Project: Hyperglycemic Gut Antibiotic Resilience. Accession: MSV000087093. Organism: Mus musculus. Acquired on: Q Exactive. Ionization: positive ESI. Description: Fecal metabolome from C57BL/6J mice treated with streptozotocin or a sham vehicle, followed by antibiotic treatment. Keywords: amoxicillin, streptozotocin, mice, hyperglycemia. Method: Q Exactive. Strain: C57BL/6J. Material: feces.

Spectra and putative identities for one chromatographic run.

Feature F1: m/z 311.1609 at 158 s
311.1606 100 precursor
84.0809 52 C5H10N+
140.0709 30 C7H10NO2+
130.0865 13 C6H12NO2+
125.0473 8 C6H7NO2+•
86.0965 8 C5H12N+
126.0916 5 C7H12NO+
67.0545 5 C5H7+
269.1505 4 C13H21N2O4+
60.0446 4 C2H6NO+
85.0652 4 C5H9O+
136.0759 4 C8H10NO+
224.1275 3 C12H18NO3+
154.0865 3 C8H12NO2+
69.0700 3 C5H9+
182.0818 2 C9H12NO3+
267.1703 2 C14H23N2O3+
110.0966 2 C7H12N+
-> C15H23N2O5+; most likely C15H22N2O5 as [M+H]+. No structure assigned. Likely class: Carboxylic acids and derivatives.
Candidates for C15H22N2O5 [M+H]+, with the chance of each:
- COc1cn(CCCCC(NC(C)=O)C(=O)O)c(C)cc1=O (in silico) (0.07)
- CCc1c(O)c(=O)ccn1CCCCC(NC(C)=O)C(=O)O (in silico) (0.03)
- none of these (0.90)

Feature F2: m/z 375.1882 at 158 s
86.0965 100 C5H12N+
84.0809 26 C5H10N+
84.0444 25 C4H6NO+
201.1237 13 C9H17N2O3+
70.0653 13 C4H8N+
133.0609 9 C4H9N2O3+
102.0553 9 C4H8NO2+
130.0503 8 C5H8NO3+
215.1396 8 C10H19N2O3+
147.0768 8 C5H11N2O3+
72.0809 8 C4H10N+
244.0930 8 C9H14N3O5+
132.1020 7 C6H14NO2+
189.1240 6 C8H17N2O3+
229.1187 6 C10H17N2O4+
143.1182 6 C7H15N2O+
70.0288 6 C3H4NO+
129.1027 5 C6H13N2O+
-> C15H27N4O7+; most likely C15H26N4O7 as [M+H]+. No structure assigned.

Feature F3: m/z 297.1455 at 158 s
297.1450 100 precursor
84.0809 54 C5H10N+
126.0553 30 C6H8NO2+
130.0866 14 C6H12NO2+
86.0966 7 C5H12N+
126.0916 6 C7H12NO+
279.0743 6
67.0545 5 C5H7+
85.0650 5 C5H9O+
255.1348 5 C12H19N2O4+
60.0448 4 C2H6NO+
105.0337 4 C7H5O+
110.0967 4 C7H12N+
192.1017 3 C11H14NO2+
69.0701 3 C5H9+
70.0652 3 C4H8N+
154.0865 2 C8H12NO2+
72.0445 2 C3H6NO+
-> C14H21N2O5+; most likely C14H20N2O5 as [M+H]+. No structure assigned. Likely class: Carboxylic acids and derivatives.
Candidates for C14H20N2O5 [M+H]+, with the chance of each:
- CC(=O)NC(CCCCn1cc(O)c(=O)cc1C)C(=O)O (in silico) (0.10)
- CC(=O)NC(CCCCn1ccc(=O)c(O)c1C)C(=O)O (in silico) (0.07)
- none of these (0.83)

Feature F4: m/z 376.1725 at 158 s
86.0966 100 C5H12N+
201.1238 50 C9H17N2O3+
229.1188 21 C10H17N2O4+
84.0445 19 C4H6NO+
148.0607 18 C5H10NO4+
84.0810 9 C5H10N+
130.0502 9 C5H8NO3+
102.0553 7 C4H8NO2+
74.0237 6 C2H4NO2+
376.1697 6 precursor
155.1183 6 C8H15N2O+
72.0809 5 C4H10N+
88.0395 5 C3H6NO2+
70.0290 5 C3H4NO+
247.1295 4 C10H19N2O5+
184.0973 4
70.0654 4
183.1134 4
-> C15H26N3O8+; most likely C15H25N3O8 as [M+H]+. No structure assigned.
Candidates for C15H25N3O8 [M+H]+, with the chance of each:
- Asp-Ile-Glu, CCC(C)C(NC(=O)C(N)CC(=O)O)C(=O)NC(CCC(=O)O)C(=O)O (0.07)
- Asp-Leu-Glu, CC(C)CC(NC(=O)C(N)CC(=O)O)C(=O)NC(CCC(=O)O)C(=O)O (0.05)
- none of these (0.88)

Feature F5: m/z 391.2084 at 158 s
355.1870 100 C17H27N2O6+
70.0653 62 C4H8N+
86.0966 43 C5H12N+
373.1983 32 C17H29N2O7+
214.1081 27 C10H16NO4+
84.0811 25 C5H10N+
196.0971 23 C10H14NO3+
81.0336 21 C5H5O+
391.2043 18 precursor
229.1542 14 C11H21N2O3+
181.0499 12 C9H9O4+
72.0810 12 C4H10N+
84.0445 8 C4H6NO+
112.0760 7 C6H10NO+
178.0864 7 C10H12NO2+
232.1176 7 C10H18NO5+
142.0867 6 C7H12NO2+
129.1026 6 C6H13N2O+
-> C17H31N2O8+; most likely C17H30N2O8 as [M+H]+. No structure assigned.
Candidates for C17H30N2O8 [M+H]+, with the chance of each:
- CC(C)CC(NC(=O)C1CCCN1CC(=O)C(O)C(O)C(O)CO)C(=O)O (in silico) (0.06)
- CCC(C)C(NC(=O)C1CCCN1CC(=O)C(O)C(O)C(O)CO)C(=O)O (in silico) (0.05)
- none of these (0.89)

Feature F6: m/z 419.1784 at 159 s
86.0966 100 C5H12N+
71.0857 32 C5H11+
149.0237 31 C8H5O3+
70.0290 19 C3H4NO+
85.1014 18 C6H13+
57.0702 16 C4H9+
288.0822 13 C10H14N3O7+
88.0398 12 C3H6NO2+
127.0504 12 C5H7N2O2+
84.0811 12 C5H10N+
72.0810 11 C4H10N+
204.0984 11 C7H14N3O4+
173.0569 11 C6H9N2O4+
187.1447 10 C9H19N2O2+
201.1235 9 C9H17N2O3+
145.0614 9 C5H9N2O3+
70.0654 9 C4H8N+
231.0615 8 C8H11N2O6+
-> C16H27N4O9+; most likely C16H26N4O9 as [M+H]+. No structure assigned. Likely class: Polypeptides.

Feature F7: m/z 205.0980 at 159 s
188.0710 100 C11H10NO2+
146.0603 97 C9H8NO+
118.0654 40 C8H8N+ (piece *c1c[nH]c2ccccc12)
144.0811 21 C10H10N+
159.0922 10 C10H11N2+ tryptophan immonium
132.0812 9 C9H10N+ (piece *Cc1c[nH]c2ccccc12)
170.0603 7 C11H8NO+
143.0734 4
142.0657 4 C10H8N+
130.0651 3 C9H8N+ indolylmethyl (quinolinium)
149.0238 3
115.0544 2 C9H7+
205.0986 2 precursor
117.0703 2 C9H9+
74.0238 2 C2H4NO2+
-> Putatively Tryptophan (C11H12N2O2, [M+H]+): c1cccc2c(CC(N)C(=O)O)c[nH]c12

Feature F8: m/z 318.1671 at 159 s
86.0966 100 C5H12N+
201.1239 79 C9H17N2O3+
229.1187 23 C10H17N2O4+
74.0238 10 C2H4NO2+
155.1181 7 C8H15N2O+
183.1136 4
88.0394 4
84.0810 4
69.0701 4
189.1240 4
184.0977 3
84.0446 3
72.0810 3
132.1022 3
143.1180 3
187.0719 3
114.0556 2
70.0288 2
-> C13H24N3O6+; most likely C13H23N3O6 as [M+H]+. No structure assigned.

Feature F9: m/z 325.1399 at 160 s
84.0810 100 C5H10N+
325.1398 69 precursor
140.0346 39 C6H6NO3+
130.0865 33 C6H12NO2+
154.0501 29 C7H8NO3+
172.0973 21 C8H14NO3+
126.0919 18 C7H12NO+
70.0653 15 C4H8N+
112.0397 14 C5H6NO2+
85.0651 8 C5H9O+
67.0543 8 C5H7+
60.0446 7 C2H6NO+
116.0706 6 C5H10NO2+
61.0109 5
102.0913 4 C5H12NO+
113.0597 4
74.0238 3
56.0497 3
-> Ion C15H21N2O6+; neutral C15H20N2O6, RDBE 7; structure open.

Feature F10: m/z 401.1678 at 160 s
86.0966 100 C5H12N+
70.0653 86 C4H8N+
116.0709 77 C5H10NO2+
88.0396 43 C3H6NO2+
72.0809 30 C4H10N+
100.0395 29 C4H6NO2+
84.0809 29 C5H10N+
258.1088 26 C10H16N3O5+
286.1048 23 C11H16N3O6+
70.0291 16 C3H4NO+
201.1243 15 C9H17N2O3+
175.1196 12 C6H15N4O2+
215.0674 10 C8H11N2O5+
98.9845 10
197.0932 10 C9H13N2O3+
127.0873 9 C6H11N2O+
72.0447 9 C3H6NO+
141.0664 9 C6H9N2O2+
-> C16H25N4O8+; most likely C16H24N4O8 as [M+H]+. No structure assigned. Likely class: Polypeptides.
Candidates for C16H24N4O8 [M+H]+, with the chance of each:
- CC(=O)NCC(=O)NC(CC(=O)O)C(=O)NC(C)C(=O)N1CCCC1C(=O)O (in silico) (0.17)
- none of these (0.83)

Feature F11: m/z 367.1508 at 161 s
146.0603 100 C9H8NO+
229.0975 96 C13H13N2O2+
188.0710 82 C11H10NO2+
349.1395 73
144.0811 64 C10H10N+
156.0812 48 C11H10N+
130.0654 46 C9H8N+
332.1135 38 C17H18NO6+
118.0653 35 C8H8N+
132.0811 30 C9H10N+
331.1297 27
84.0809 27
168.0812 25 C12H10N+
276.1228 25 C15H18NO4+
110.0716 23
183.0919 20 C12H11N2+
170.0604 18 C11H8NO+
258.1132 17 C15H16NO3+
-> Level 3: C17H22N2O7 | [M+H]+ | 1-beta-D-Glucopyranosyl-L-tryptophan or isomer | NC(Cc1cn(C2OC(CO)C(O)C(O)C2O)c2ccccc12)C(=O)O. Compound class: Nucleosides, nucleotides, and analogues > Nucleoside and nucleotide analogues.

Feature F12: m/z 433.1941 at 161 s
86.0966 100 C5H12N+
84.0446 16 C4H6NO+
201.1238 12 C9H17N2O3+
102.0552 7 C4H8NO2+
245.0770 7 C9H13N2O6+
148.0608 7 C5H10NO4+
433.1934 6 precursor
286.1392 6 C12H20N3O5+
187.0721 5 C7H11N2O4+
258.1461 5 C11H20N3O4+
84.0810 5 C5H10N+
229.1181 5 C10H17N2O4+
130.0500 5 C5H8NO3+
189.1230 5 C8H17N2O3+
70.0289 5 C3H4NO+
205.0820 5 C7H13N2O5+
261.1454 5 C11H21N2O5+
74.0238 4
-> C17H29N4O9+; most likely C17H28N4O9 as [M+H]+. No structure assigned. Likely class: Polypeptides.

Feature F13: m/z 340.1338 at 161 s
189.0697 100 C7H13N2O2S+
323.1063 83 C15H19N2O4S+
107.0494 56 C7H7O+
235.1446 26 C13H19N2O2+
160.0431 22 C6H10NO2S+
69.0449 18 C3H5N2+
114.0376 18 C5H8NS+
229.0648 13 C9H13N2O3S+
84.0810 12 C5H10N+
163.0867 11 C9H11N2O+
70.0653 10 C4H8N+
87.0265 9 C4H7S+
122.0606 8 C7H8NO+
305.0949 7 C15H17N2O3S+
295.1093 7
120.0813 7 C8H10N+
207.1135 6 C11H15N2O2+
143.0645 6 C6H11N2S+
-> Composition C15H22N3O4S+; not identified further.

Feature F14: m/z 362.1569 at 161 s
86.0966 100 C5H12N+
88.0395 69 C3H6NO2+
231.0616 48 C8H11N2O6+
185.0562 35 C7H9N2O4+
70.0289 30 C3H4NO+
132.1022 29 C6H14NO2+
158.0452 26 C6H8NO4+
74.0238 17 C2H4NO2+
203.0667 16 C7H11N2O5+
130.0501 15 C5H8NO3+
201.1239 12 C9H17N2O3+
298.1407 10 C13H20N3O5+
157.0611 9 C6H9N2O3+
69.0701 8 C5H9+
247.1293 6 C10H19N2O5+
139.0507 6 C6H7N2O2+
141.1024 5 C7H13N2O+
72.0809 5 C4H10N+
-> C14H24N3O8+; most likely C14H23N3O8 as [M+H]+. No structure assigned.
Candidates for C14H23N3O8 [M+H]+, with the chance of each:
- Asp-Asp-Ile, CCC(C)C(NC(=O)C(CC(=O)O)NC(=O)C(N)CC(=O)O)C(=O)O (0.12)
- Asp-Asp-Leu, CC(C)CC(NC(=O)C(CC(=O)O)NC(=O)C(N)CC(=O)O)C(=O)O (0.11)
- none of these (0.77)

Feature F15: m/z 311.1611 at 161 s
311.1606 100 precursor
84.0809 52 C5H10N+
140.0709 31 C7H10NO2+
130.0866 11 C6H12NO2+
125.0475 9 C6H7NO2+•
86.0966 8 C5H12N+
126.0918 6 C7H12NO+
67.0544 5 C5H7+
85.0649 4 C5H9O+
224.1280 4 C12H18NO3+
269.1493 3 C13H21N2O4+
136.0760 3 C8H10NO+
60.0446 3 C2H6NO+
72.0446 3 C3H6NO+
69.0700 2 C5H9+
110.0967 2 C7H12N+
84.0444 2 C4H6NO+
154.0863 2 C8H12NO2+
-> C15H23N2O5+; most likely C15H22N2O5 as [M+H]+. No structure assigned. Likely class: Carboxylic acids and derivatives.
Candidates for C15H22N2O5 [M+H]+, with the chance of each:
- COc1cn(CCCCC(NC(C)=O)C(=O)O)c(C)cc1=O (in silico) (0.07)
- CCc1c(O)c(=O)ccn1CCCCC(NC(C)=O)C(=O)O (in silico) (0.03)
- none of these (0.90)

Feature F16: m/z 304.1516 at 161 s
86.0966 100 C5H12N+
132.1022 36 C6H14NO2+
240.1345 20 C11H18N3O3+
70.0289 19 C3H4NO+
173.0561 17 C6H9N2O4+
143.1183 14 C7H15N2O+
127.0505 14 C5H7N2O2+
145.0611 14 C5H9N2O3+
74.0238 11 C2H4NO2+
189.1239 10 C8H17N2O3+
85.0286 8 C4H5O2+
69.0701 8 C5H9+
99.0556 7 C4H7N2O+
201.1237 6 C9H17N2O3+
72.0810 5 C4H10N+
286.1398 5 C12H20N3O5+
100.0395 5 C4H6NO2+
84.0810 5 C5H10N+
-> C12H22N3O6+; most likely C12H21N3O6 as [M+H]+. No structure assigned.

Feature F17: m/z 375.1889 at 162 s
86.0966 100 C5H12N+
84.0809 35 C5H10N+
201.1239 22 C9H17N2O3+
84.0445 20 C4H6NO+
70.0654 17 C4H8N+
72.0809 10 C4H10N+
229.1186 9 C10H17N2O4+
375.1882 8 precursor
132.1022 8 C6H14NO2+
147.0768 8 C5H11N2O3+
129.1024 7 C6H13N2O+
215.1393 7 C10H19N2O3+
102.0552 6 C4H8NO2+
244.0935 6 C9H14N3O5+
133.0609 6 C4H9N2O3+
143.1178 6 C7H15N2O+
130.0504 5 C5H8NO3+
187.0716 5 C7H11N2O4+
-> C15H27N4O7+; most likely C15H26N4O7 as [M+H]+. No structure assigned.

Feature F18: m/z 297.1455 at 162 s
297.1449 100 precursor
84.0809 53 C5H10N+
126.0553 31 C6H8NO2+
130.0865 12 C6H12NO2+
86.0966 7 C5H12N+
126.0918 6 C7H12NO+
279.0732 6
67.0545 5 C5H7+
85.0650 5 C5H9O+
255.1339 4 C12H19N2O4+
60.0447 4 C2H6NO+
105.0337 4 C7H5O+
110.0967 3 C7H12N+
154.0868 3 C8H12NO2+
192.1015 3 C11H14NO2+
210.1130 3 C11H16NO3+
69.0701 3 C5H9+
72.0445 2
-> C14H21N2O5+; most likely C14H20N2O5 as [M+H]+. No structure assigned. Likely class: Carboxylic acids and derivatives.
Candidates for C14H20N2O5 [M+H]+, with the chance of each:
- CC(=O)NC(CCCCn1cc(O)c(=O)cc1C)C(=O)O (in silico) (0.10)
- CC(=O)NC(CCCCn1ccc(=O)c(O)c1C)C(=O)O (in silico) (0.07)
- none of these (0.83)

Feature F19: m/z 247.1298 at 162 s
86.0966 100 C5H12N+
201.1238 54 C9H17N2O3+
98.9844 40
132.1023 30 C6H14NO2+
74.0238 28 C2H4NO2+
247.1293 26 precursor
70.0289 25 C3H4NO+
72.0809 12 C4H10N+
173.0215 10
88.0394 8 C3H6NO2+
70.0652 7 C4H8N+
155.1181 5 C8H15N2O+
158.0606 5 C10H8NO+
118.0865 4 C5H12NO2+
84.0445 4 C4H6NO+
69.0701 3
229.1189 3
102.0552 3
-> C10H19N2O5+; most likely C10H18N2O5 as [M+H]+. No structure assigned.
Candidates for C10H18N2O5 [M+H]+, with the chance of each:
- beta-Aspartylleucine, CC(C)CC(NC(=O)CC(N)C(=O)O)C(=O)O (0.43)
- Asp-Ile, CCC(C)C(NC(=O)C(N)CC(=O)O)C(=O)O (0.03)
- none of these (0.54)

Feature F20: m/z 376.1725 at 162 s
86.0966 100 C5H12N+
201.1238 42 C9H17N2O3+
148.0607 21 C5H10NO4+
229.1187 19 C10H17N2O4+
84.0446 18 C4H6NO+
102.0553 9 C4H8NO2+
130.0503 7 C5H8NO3+
84.0810 6 C5H10N+
247.1284 5 C10H19N2O5+
155.1181 5 C8H15N2O+
243.1343 5 C11H19N2O4+
74.0236 5 C2H4NO2+
70.0653 4 C4H8N+
183.1131 4 C9H15N2O2+
70.0290 4 C3H4NO+
88.0395 4
184.0968 4
376.1752 4 precursor
-> C15H26N3O8+; most likely C15H25N3O8 as [M+H]+. No structure assigned.
Candidates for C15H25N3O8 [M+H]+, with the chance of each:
- Asp-Ile-Glu, CCC(C)C(NC(=O)C(N)CC(=O)O)C(=O)NC(CCC(=O)O)C(=O)O (0.07)
- Asp-Leu-Glu, CC(C)CC(NC(=O)C(N)CC(=O)O)C(=O)NC(CCC(=O)O)C(=O)O (0.05)
- none of these (0.88)

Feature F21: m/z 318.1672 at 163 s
86.0966 100 C5H12N+
201.1238 69 C9H17N2O3+
229.1188 22 C10H17N2O4+
74.0238 9 C2H4NO2+
155.1181 6 C8H15N2O+
84.0448 4 C4H6NO+
189.1236 4 C8H17N2O3+
72.0810 4
132.1021 4
183.1130 4
143.1184 3
84.0810 3
88.0395 3
69.0701 3
184.0975 3
215.1396 3
102.0552 2
156.1020 2
-> C13H24N3O6+; most likely C13H23N3O6 as [M+H]+. No structure assigned.

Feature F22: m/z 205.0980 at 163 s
146.0604 100 C9H8NO+
188.0710 94 C11H10NO2+
118.0654 40 C8H8N+ (piece *c1c[nH]c2ccccc12)
144.0811 20 C10H10N+
132.0811 12 C9H10N+ (piece *Cc1c[nH]c2ccccc12)
159.0924 11 C10H11N2+ tryptophan immonium
149.0236 7
120.0810 6
170.0601 6 C11H8NO+
143.0735 5
205.0980 4 precursor
142.0654 3 C10H8N+
74.0238 3 C2H4NO2+
115.0543 3 C9H7+
117.0696 3 C9H9+
181.9514 2
130.0656 2 C9H8N+ indolylmethyl (quinolinium)
55.9348 2
-> [M+H]+ of Tryptophan (C11H12N2O2); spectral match. c1(CC(N)C(=O)O)c[nH]c2ccccc12

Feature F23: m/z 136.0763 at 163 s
91.0545 100 C7H7+
136.0761 22 precursor
-> Composition C8H10NO+; not identified further. Likely class: Benzene and substituted derivatives.

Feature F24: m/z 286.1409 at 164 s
197.0928 100 C9H13N2O3+
127.0869 85 C6H11N2O+
72.0809 77 C4H10N+
211.1087 51 C10H15N2O3+
99.0920 45 C5H11N2+
70.0654 40 C4H8N+
183.1135 39 C9H15N2O2+
155.0816 34 C7H11N2O2+
286.1393 31 precursor
86.0966 29 C5H12N+
84.0445 28 C4H6NO+
99.0555 26 C4H7N2O+
169.0433 25
240.0987 25 C10H14N3O4+
84.0810 25 C5H10N+
141.1028 23 C7H13N2O+
110.0715 23 C5H8N3+
240.1353 22 C11H18N3O3+
-> Best ion formula, uncertain: C12H20N3O5+.
Candidates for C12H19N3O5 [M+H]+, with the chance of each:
- CC(NC(=O)CC1N=C(O)C(C(C)C)N=C1O)C(=O)O (in silico) (0.12)
- none of these (0.88)

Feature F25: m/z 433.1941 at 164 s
86.0966 100 C5H12N+
84.0445 14 C4H6NO+
201.1240 11 C9H17N2O3+
258.1446 8 C11H20N3O4+
148.0607 8 C5H10NO4+
245.0773 7 C9H13N2O6+
102.0553 6 C4H8NO2+
286.1400 6 C12H20N3O5+
189.1243 6 C8H17N2O3+
130.0502 5 C5H8NO3+
70.0653 5 C4H8N+
84.0809 5 C5H10N+
205.0826 5 C7H13N2O5+
229.1184 5 C10H17N2O4+
70.0288 5 C3H4NO+
261.1457 5 C11H21N2O5+
72.0810 5 C4H10N+
173.0566 4 C6H9N2O4+
-> C17H29N4O9+; most likely C17H28N4O9 as [M+H]+. No structure assigned. Likely class: Polypeptides.

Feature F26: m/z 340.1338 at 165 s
189.0695 100 C7H13N2O2S+
323.1068 96 C15H19N2O4S+
107.0494 67 C7H7O+
160.0431 24 C6H10NO2S+
114.0376 18 C5H8NS+
84.0809 17 C5H10N+
69.0450 17 C3H5N2+
235.1442 16 C13H19N2O2+
229.0651 16 C9H13N2O3S+
70.0653 14 C4H8N+
87.0265 11 C4H7S+
128.0532 10 C6H10NS+
126.0374 9 C6H8NS+
122.0604 8 C7H8NO+
224.0780 8
163.0871 7 C9H11N2O+
120.0813 7 C8H10N+
143.0644 7 C6H11N2S+
-> Composition C15H22N3O4S+; not identified further. Likely class: Carboxylic acids and derivatives.

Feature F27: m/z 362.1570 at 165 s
86.0966 100 C5H12N+
88.0395 67 C3H6NO2+
231.0616 51 C8H11N2O6+
70.0289 32 C3H4NO+
185.0563 31 C7H9N2O4+
132.1023 30 C6H14NO2+
158.0453 25 C6H8NO4+
74.0238 19 C2H4NO2+
130.0502 15 C5H8NO3+
201.1238 15 C9H17N2O3+
203.0668 14 C7H11N2O5+
298.1394 10 C13H20N3O5+
247.1290 10 C10H19N2O5+
157.0611 8 C6H9N2O3+
72.0810 7 C4H10N+
139.0506 7 C6H7N2O2+
362.1588 6 precursor
69.0700 6 C5H9+
-> C14H24N3O8+; most likely C14H23N3O8 as [M+H]+. No structure assigned. Likely class: Peptidomimetics.
Candidates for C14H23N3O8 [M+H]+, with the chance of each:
- Asp-Asp-Ile, CCC(C)C(NC(=O)C(CC(=O)O)NC(=O)C(N)CC(=O)O)C(=O)O (0.12)
- Asp-Asp-Leu, CC(C)CC(NC(=O)C(CC(=O)O)NC(=O)C(N)CC(=O)O)C(=O)O (0.11)
- none of these (0.77)

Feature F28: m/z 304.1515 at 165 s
86.0966 100 C5H12N+
132.1023 41 C6H14NO2+
70.0289 21 C3H4NO+
240.1345 21 C11H18N3O3+
173.0562 17 C6H9N2O4+
143.1183 16 C7H15N2O+
145.0611 16 C5H9N2O3+
127.0506 16 C5H7N2O2+
74.0238 12 C2H4NO2+
189.1240 11 C8H17N2O3+
99.0555 8 C4H7N2O+
85.0286 7 C4H5O2+
69.0700 6 C5H9+
245.1289 5
100.0396 5 C4H6NO2+
84.0446 5 C4H6NO+
201.1240 5 C9H17N2O3+
286.1404 5 C12H20N3O5+
-> C12H22N3O6+; most likely C12H21N3O6 as [M+H]+. No structure assigned.

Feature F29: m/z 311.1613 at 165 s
311.1606 100 precursor
84.0810 49 C5H10N+
140.0709 32 C7H10NO2+
130.0867 11 C6H12NO2+
86.0966 9 C5H12N+
125.0474 8 C6H7NO2+•
126.0916 6 C7H12NO+
67.0544 5 C5H7+
85.0650 5 C5H9O+
269.1501 5 C13H21N2O4+
60.0447 5 C2H6NO+
136.0762 4 C8H10NO+
154.0868 3 C8H12NO2+
69.0702 3 C5H9+
110.0967 3 C7H12N+
74.0239 2 C2H4NO2+
72.0445 2 C3H6NO+
224.1284 2 C12H18NO3+
-> C15H23N2O5+; most likely C15H22N2O5 as [M+H]+. No structure assigned.
Candidates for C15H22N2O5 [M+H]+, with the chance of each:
- COc1cn(CCCCC(NC(C)=O)C(=O)O)c(C)cc1=O (in silico) (0.07)
- CCc1c(O)c(=O)ccn1CCCCC(NC(C)=O)C(=O)O (in silico) (0.03)
- none of these (0.90)
